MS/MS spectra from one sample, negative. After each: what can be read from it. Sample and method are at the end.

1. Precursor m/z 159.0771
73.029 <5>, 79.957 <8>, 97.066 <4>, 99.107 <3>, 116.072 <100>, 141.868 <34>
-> Ion C6H11N2O3-, likely [M-H]- of C6H12N2O3; structure open. (p = 0.96). Eluted at 2.7 min. CE 30.
Ranked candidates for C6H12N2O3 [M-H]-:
N-carbamoyl-valine, CC(C)C(NC(N)=O)C(=O)O (0.33)
other (0.67)
Peak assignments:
116.072 C5H10NO2-
73.029 C3H5O2-

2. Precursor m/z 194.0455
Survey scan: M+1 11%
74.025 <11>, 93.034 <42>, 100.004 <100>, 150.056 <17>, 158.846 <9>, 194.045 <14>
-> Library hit: 4-Hydroxyhippuric acid; C9H9NO4; [M-H]-; O=C(O)CNC(=O)c1ccc(O)cc1. No standard was run, so an isomer is possible. Class: Benzenoids > Benzene and substituted derivatives. Eluted at 2.8 min. CE 30.
Peak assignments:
194.045 C9H8NO4- (precursor)
150.056 C8H8NO2-
100.004 C3H2NO3-
93.034 C6H5O- (*c1ccc(O)cc1)
74.025 C2H4NO2- glycinate

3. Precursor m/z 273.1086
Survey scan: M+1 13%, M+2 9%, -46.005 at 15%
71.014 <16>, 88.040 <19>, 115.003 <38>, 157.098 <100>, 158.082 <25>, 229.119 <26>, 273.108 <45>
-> Composition C11H17N2O6-; not identified further. (p = 1.00). Eluted at 2.8 min. CE 30.
Peak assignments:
273.108 C11H17N2O6- (precursor)
229.119 C10H17N2O4-
158.082 C7H12NO3-
157.098 C7H13N2O2-
115.003 C4H3O4-
88.040 C3H6NO2-
71.014 C3H3O2-

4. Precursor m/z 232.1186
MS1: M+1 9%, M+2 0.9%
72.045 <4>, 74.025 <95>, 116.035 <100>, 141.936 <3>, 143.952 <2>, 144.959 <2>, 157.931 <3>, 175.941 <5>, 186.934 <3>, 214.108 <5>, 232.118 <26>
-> Ion C10H18NO5-, likely [M-H]- of C10H19NO5; structure open. Class: Carboxylic acids and derivatives. (p = 1.00). Eluted at 2.6 min. CE 30.
Ranked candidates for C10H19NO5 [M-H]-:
O=C(O)CNC(=O)CC(O)CCCCCO (in silico) (0.05)
CC(O)CCCC(O)CC(=O)NCC(=O)O (in silico) (0.04)
CCCCC(O)C(O)CC(=O)NCC(=O)O (in silico) (0.03)
other (0.88)
Peak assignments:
232.118 C10H18NO5- (precursor)
214.108 C10H16NO4-
116.035 C4H6NO3-
74.025 C2H4NO2-
72.045 C3H6NO-

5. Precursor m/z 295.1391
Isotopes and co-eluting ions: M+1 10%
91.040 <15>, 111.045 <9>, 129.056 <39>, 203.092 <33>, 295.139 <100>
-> Composition C12H23O8-; not identified further. (p = 0.98). Eluted at 2.7 min. CE 30.
Peak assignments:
295.139 C12H23O8- (precursor)
203.092 C9H15O5-
129.056 C6H9O3-
111.045 C6H7O2-
91.040 C3H7O3-

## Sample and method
Organism: Mus musculus
Mass spectrometer: Thermo Orbitrap Exploris 120
Study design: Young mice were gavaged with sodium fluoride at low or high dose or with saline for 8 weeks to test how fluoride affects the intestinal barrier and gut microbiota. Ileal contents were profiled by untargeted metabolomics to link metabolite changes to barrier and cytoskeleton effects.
Material: ileal contents
Treatment: saline control (gavage)
Extract: 80% methanol-water
Time: 8 weeks
Dose: 0 mg/kg
Strain: C57BL/6J
Dataset: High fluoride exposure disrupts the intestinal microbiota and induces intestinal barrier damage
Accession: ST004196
